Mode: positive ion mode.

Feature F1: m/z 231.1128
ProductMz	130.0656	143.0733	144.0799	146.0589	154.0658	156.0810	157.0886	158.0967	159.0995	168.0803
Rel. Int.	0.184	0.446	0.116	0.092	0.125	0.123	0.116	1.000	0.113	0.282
ann	C9H8N+ indolylmethyl (quinolinium)	C10H9N+•	-	-	C11H8N+ (loss of C2H7NO2)	C11H10N+ (loss of C2H5NO2)	C11H11N+•	C11H12N+ (loss of C2H3NO2)	-	C12H10N+ (loss of CH5NO2)
What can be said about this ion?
Tetrahydroharman-3-carboxylic acid, C13H14N2O2, [M+H]+, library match (level 2). SMILES CC1NC(C(=O)O)Cc2c1[nH]c1ccccc21 A positional isomer or stereoisomer could give the same spectrum. Class: Harmala alkaloids. RT = 156 s

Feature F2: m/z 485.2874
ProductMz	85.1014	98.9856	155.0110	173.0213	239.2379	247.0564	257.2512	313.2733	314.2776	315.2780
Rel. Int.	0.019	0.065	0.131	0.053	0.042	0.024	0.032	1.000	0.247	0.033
ann	-	-	C3H8O5P+	C3H10O6P+	C16H31O+	-	-	C19H37O3+	-	-
What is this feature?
LPG 16:0, C22H45O9P, [M+H]+ (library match). Belongs to lysophosphatidylglycerol. RT = 427 s

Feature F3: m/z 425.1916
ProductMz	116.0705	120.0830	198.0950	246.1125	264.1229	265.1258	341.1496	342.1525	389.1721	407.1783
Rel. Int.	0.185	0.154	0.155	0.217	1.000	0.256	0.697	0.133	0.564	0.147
ann	C5H10NO2+	-	-	C14H16NO3+	C14H18NO4+	-	C19H21N2O4+ (loss of CH8O4)	-	C20H25N2O6+ (loss of 2 H2O)	-
What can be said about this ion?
Ion C20H29N2O8+, likely [M+H]+ of C20H28N2O8; structure open. Likely class: Carboxylic acids and derivatives. Estimated probability 0.98. RT = 141 s.
Chance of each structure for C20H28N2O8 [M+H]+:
0.19 O=C(CNC(Cc1ccccc1)C(=O)N1CCCC1C(=O)O)C(O)C(O)C(O)CO (in silico)
0.04 O=C(O)C1CCCN1C(=O)C(Cc1ccccc1)NCC1(O)OC(CO)C(O)C1O (in silico)
0.77 other

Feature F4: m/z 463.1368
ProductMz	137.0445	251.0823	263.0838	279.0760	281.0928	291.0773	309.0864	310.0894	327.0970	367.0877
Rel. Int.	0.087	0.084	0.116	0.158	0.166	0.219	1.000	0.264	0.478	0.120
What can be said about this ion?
No annotation. RT = 257 s

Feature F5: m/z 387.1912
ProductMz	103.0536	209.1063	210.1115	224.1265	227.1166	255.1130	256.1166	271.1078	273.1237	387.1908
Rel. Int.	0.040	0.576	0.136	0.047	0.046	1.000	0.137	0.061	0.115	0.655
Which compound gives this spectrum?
Not annotated. RT = 254 s

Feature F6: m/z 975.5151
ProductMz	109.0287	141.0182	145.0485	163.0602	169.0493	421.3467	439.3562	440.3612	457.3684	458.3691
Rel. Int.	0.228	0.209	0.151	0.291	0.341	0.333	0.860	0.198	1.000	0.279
ann	C6H5O2+	C6H5O4+	-	C6H11O5+	C8H9O4+	C30H45O+	-	-	C30H49O3+	-
Identity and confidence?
Ion C48H79O20+, likely [M+H]+ of C48H78O20; structure open. Estimated probability 0.96. RT = 323 s

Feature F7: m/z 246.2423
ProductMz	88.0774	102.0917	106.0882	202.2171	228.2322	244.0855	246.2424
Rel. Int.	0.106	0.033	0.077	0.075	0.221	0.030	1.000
ann	-	-	-	C12H28NO+ (loss of C2H4O)	C14H30NO+ (loss of H2O)	-	C14H32NO2+ precursor
Best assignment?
The ion is C14H32NO2+. Estimated probability 1.00. RT = 303 s

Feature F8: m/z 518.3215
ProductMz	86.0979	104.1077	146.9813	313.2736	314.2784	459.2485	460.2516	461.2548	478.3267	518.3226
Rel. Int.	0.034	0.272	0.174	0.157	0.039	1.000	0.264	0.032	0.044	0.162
ann	-	C5H14NO+	C2H5NaO4P+	C19H37O3+	-	C21H41NaO7P+ (loss of C3H9N)	-	-	-	C24H50NNaO7P+ precursor
Annotation?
Lipid LPC 16:0 (C24H50NO7P, [M+Na]+); chains and positions are not fixed. Estimated probability 0.96. RT = 421 s

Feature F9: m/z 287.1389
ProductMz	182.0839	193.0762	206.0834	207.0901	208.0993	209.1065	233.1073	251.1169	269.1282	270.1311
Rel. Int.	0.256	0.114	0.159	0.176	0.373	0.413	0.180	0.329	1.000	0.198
ann	C12H10N2+•	C13H9N2+ (loss of C3H10O3)	C14H10N2+•	C11H13NO3+•	C14H12N2+•	-	C16H13N2+ (loss of 3 H2O)	-	C16H17N2O2+ (loss of H2O)	-
Which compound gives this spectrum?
Ion C16H19N2O3+, likely [M+H]+ of C16H18N2O3; structure open. Likely class: Harmala alkaloids. Estimated probability 1.00. RT = 188 s.
Chance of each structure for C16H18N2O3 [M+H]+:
0.07 5-(9H-pyrido[3,4-b]indol-1-yl)pentane-1,2,5-triol, OCC(O)CCC(O)c1nccc2c1[nH]c1ccccc12 (in silico)
0.05 CC(C(O)CO)C(O)c1nccc2c1[nH]c1ccccc12 (in silico)
0.03 OCC(O)C(O)CCc1nccc2c1[nH]c1ccccc12 (in silico)
0.85 other

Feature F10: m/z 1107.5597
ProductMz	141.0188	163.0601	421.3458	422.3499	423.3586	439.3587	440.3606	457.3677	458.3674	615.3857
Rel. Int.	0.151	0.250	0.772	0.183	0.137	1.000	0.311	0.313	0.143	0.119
ann	C6H5O4+	C6H11O5+	C30H45O+	-	-	C30H47O2+	-	C30H49O3+	-	-
Identity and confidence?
Level 3: C53H86O24 | [M+H]+ | CC1(C)CC2C3=CCC4C5(C)CCC(OC6OC(C(=O)O)C(O)C(O)C6OC6OC(CO)C(O)C(O)C6O)C(C)(CO)C5CCC4(C)C3(C)CCC2(C)C(OC2OCC(O)C(OC3OC(CO)C(O)C(O)C3O)C2O)C1O or isomer. (Lipids and lipid-like molecules / Prenol lipids). RT = 301 s

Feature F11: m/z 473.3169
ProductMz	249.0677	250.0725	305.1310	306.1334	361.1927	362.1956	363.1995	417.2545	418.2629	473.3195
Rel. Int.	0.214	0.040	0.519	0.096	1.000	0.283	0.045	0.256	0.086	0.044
ann	C13H14O3P+	-	C17H22O3P+	-	C21H30O3P+	-	-	-	-	C29H46O3P+ precursor
Identity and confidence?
Ion C29H46O3P+, likely [M+H]+ of C29H45O3P; structure open. Likely class: Benzene and substituted derivatives. Estimated probability 0.94. RT = 588 s.
Chance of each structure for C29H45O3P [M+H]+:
0.25 CC(C)(C)c1ccc(OP(C)(=O)Oc2ccc(C(C)(C)C)cc2C(C)(C)C)c(C(C)(C)C)c1
0.14 bis(2,4-ditert-butylphenyl) methyl phosphite, COP(Oc1ccc(C(C)(C)C)cc1C(C)(C)C)Oc1ccc(C(C)(C)C)cc1C(C)(C)C
0.11 Cc1cc(C(C)(C)C)c(OP(O)Oc2ccc(C(C)(C)C)cc2C(C)(C)C)c(C(C)(C)C)c1
0.50 other

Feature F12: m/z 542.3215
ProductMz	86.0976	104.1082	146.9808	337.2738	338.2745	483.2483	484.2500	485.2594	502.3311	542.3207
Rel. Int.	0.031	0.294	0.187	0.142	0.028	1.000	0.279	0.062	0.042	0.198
ann	-	-	-	C21H37O3+	-	C23H41NaO7P+ (loss of C3H9N)	-	-	C26H49NO6P+ (loss of HNaO)	C26H50NNaO7P+ precursor
Best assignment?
Ion C26H50NNaO7P+, likely [M+Na]+ of C26H50NO7P; structure open. Likely class: Glycerophospholipids. Estimated probability 0.99. RT = 410 s

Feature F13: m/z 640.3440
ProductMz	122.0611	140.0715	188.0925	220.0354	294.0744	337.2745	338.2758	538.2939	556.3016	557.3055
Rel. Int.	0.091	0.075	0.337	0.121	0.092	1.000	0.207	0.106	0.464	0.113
ann	C7H8NO+	C7H10NO2+	C8H14NO4+	-	C10H17NO7P+	C21H37O3+	-	C28H45NO7P+	-	-
Which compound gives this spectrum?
Ion C29H55NO12P+, likely [M+H]+ of C29H54NO12P; structure open. Likely class: Glycerophospholipids. Estimated probability 0.97. RT = 400 s.
Chance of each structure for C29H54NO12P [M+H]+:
0.44 CCCCCC=CCC=CCCCCCCCC(=O)OCC(O)COP(=O)(O)OCCNCC1(O)OCC(O)C(O)C1O
0.27 CCCCCC=CCC=CCCCCCCCC(=O)OC(CO)COP(=O)(O)OCCNCC1(O)OCC(O)C(O)C1O
0.06 Hexosyl LPE 18:2, CCCCCC=CCC=CCCCCCCCC(=O)OC(CO)COP(=O)(O)OCCNC1OC(CO)C(O)C(O)C1O
0.23 other

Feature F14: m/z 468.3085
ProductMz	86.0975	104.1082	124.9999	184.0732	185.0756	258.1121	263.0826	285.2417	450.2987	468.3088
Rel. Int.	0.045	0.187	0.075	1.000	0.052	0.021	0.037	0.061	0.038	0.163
ann	C5H12N+	-	C2H6O4P+	C5H15NO4P+	-	-	-	-	-	C22H47NO7P+ precursor
Annotation?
Fragments are those of a lysophosphatidylcholine. Mass fits LPC 14:0, C22H46NO7P, as [M+H]+. Branching and the place of the chain on the backbone are not determined. RT = 385 s

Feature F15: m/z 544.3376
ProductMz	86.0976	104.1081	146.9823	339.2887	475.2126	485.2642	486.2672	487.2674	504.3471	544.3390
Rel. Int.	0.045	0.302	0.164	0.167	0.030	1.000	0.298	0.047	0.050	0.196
ann	-	C5H14NO+	C2H5NaO4P+	-	-	C23H43NaO7P+ (loss of C3H9N)	-	-	C26H51NO6P+ (loss of HNaO)	C26H52NNaO7P+ precursor
Annotation?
Ion C26H52NNaO7P+, likely [M+Na]+ of C26H52NO7P; structure open. Likely class: Glycerophospholipids. Estimated probability 0.99. RT = 431 s

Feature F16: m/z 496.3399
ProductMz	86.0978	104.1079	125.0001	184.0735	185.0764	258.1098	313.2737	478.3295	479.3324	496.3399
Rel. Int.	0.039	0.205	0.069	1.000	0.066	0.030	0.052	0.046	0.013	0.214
ann	-	C5H14NO+	C2H6O4P+	C5H15NO4P+	-	-	C19H37O3+	C24H49NO6P+ (loss of H2O)	-	C24H51NO7P+ precursor
What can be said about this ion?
Fragments are those of a lysophosphatidylcholine. Mass fits LPC 16:0, C24H50NO7P, as [M+H]+. The spectrum gives chain length, not branching or attachment site. RT = 421 s

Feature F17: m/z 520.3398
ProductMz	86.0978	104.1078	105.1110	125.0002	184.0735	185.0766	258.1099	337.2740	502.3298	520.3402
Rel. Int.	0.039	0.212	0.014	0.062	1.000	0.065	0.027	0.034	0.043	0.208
ann	-	C5H14NO+	-	C2H6O4P+	C5H15NO4P+	-	-	-	C26H49NO6P+ (loss of H2O)	C26H51NO7P+ precursor
Identity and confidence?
LPC 18:2, C26H50NO7P, [M+H]+; lysophosphatidylcholine by its class-specific fragments. The chain is known only by its carbons and double bonds. RT = 409 s

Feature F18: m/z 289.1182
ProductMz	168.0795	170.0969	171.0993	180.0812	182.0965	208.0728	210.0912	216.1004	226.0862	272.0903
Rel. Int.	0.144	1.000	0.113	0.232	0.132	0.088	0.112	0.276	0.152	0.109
ann	-	C12H12N+	-	C13H10N+	C13H12N+	-	C14H12NO+ (loss of CH5NO3)	-	C14H12NO2+ (loss of CH5NO2)	-
What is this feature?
Ion C15H17N2O4+, likely [M+H]+ of C15H16N2O4; structure open. Estimated probability 0.99. RT = 166 s.
Chance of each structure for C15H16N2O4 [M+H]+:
0.49 O=C(O)CCC1NC(C(=O)O)Cc2c1[nH]c1ccccc21
0.09 O=C(O)CCC1(C(=O)O)NCCc2c1[nH]c1ccccc21
0.42 other

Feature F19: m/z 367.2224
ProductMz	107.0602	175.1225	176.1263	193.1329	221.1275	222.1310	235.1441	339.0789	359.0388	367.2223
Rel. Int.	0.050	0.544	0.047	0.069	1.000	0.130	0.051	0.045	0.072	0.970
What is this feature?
Unknown. RT = 269 s

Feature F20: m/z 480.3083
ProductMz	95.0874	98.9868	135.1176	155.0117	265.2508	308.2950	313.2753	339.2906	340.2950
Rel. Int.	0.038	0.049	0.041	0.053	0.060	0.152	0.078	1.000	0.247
ann	-	-	C10H15+	-	-	C20H38NO+	-	C21H39O3+	-
Best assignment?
Lipid: LPE 18:1 (C23H46NO7P, [M+H]+). RT = 429 s

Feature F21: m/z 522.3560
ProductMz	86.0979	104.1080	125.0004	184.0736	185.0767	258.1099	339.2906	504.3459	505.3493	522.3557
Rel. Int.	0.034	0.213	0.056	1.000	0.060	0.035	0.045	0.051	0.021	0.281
ann	-	C5H14NO+	C2H6O4P+	C5H15NO4P+	-	-	C21H39O3+	C26H51NO6P+ (loss of H2O)	-	C26H53NO7P+ precursor
What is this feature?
Fragments are those of a lysophosphatidylcholine. Mass fits LPC 18:1, C26H52NO7P, as [M+H]+. Double-bond position and branching are not determined. RT = 431 s

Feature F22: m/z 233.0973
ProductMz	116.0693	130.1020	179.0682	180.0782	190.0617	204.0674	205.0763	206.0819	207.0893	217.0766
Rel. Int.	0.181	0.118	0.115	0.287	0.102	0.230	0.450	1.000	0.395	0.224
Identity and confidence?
Unknown. RT = 259 s

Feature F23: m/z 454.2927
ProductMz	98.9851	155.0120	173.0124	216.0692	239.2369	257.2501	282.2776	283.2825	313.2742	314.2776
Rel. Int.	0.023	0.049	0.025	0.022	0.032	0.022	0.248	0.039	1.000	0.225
ann	-	-	-	-	-	-	-	-	C19H37O3+	-
Annotation?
Lipid: LPE 16:0 (C21H44NO7P, [M+H]+). Branching and the place of the chain on the backbone are not determined. RT = 419 s

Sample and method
Source given for the study: food metagenome
MS platform: maXis
Study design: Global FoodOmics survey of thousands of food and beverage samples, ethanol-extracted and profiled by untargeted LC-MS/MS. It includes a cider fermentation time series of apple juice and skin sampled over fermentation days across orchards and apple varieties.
Extract: ethanol-water
Material: food
Method: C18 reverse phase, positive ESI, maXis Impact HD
Study: GFOP - Food - Plate1-26;28
Repository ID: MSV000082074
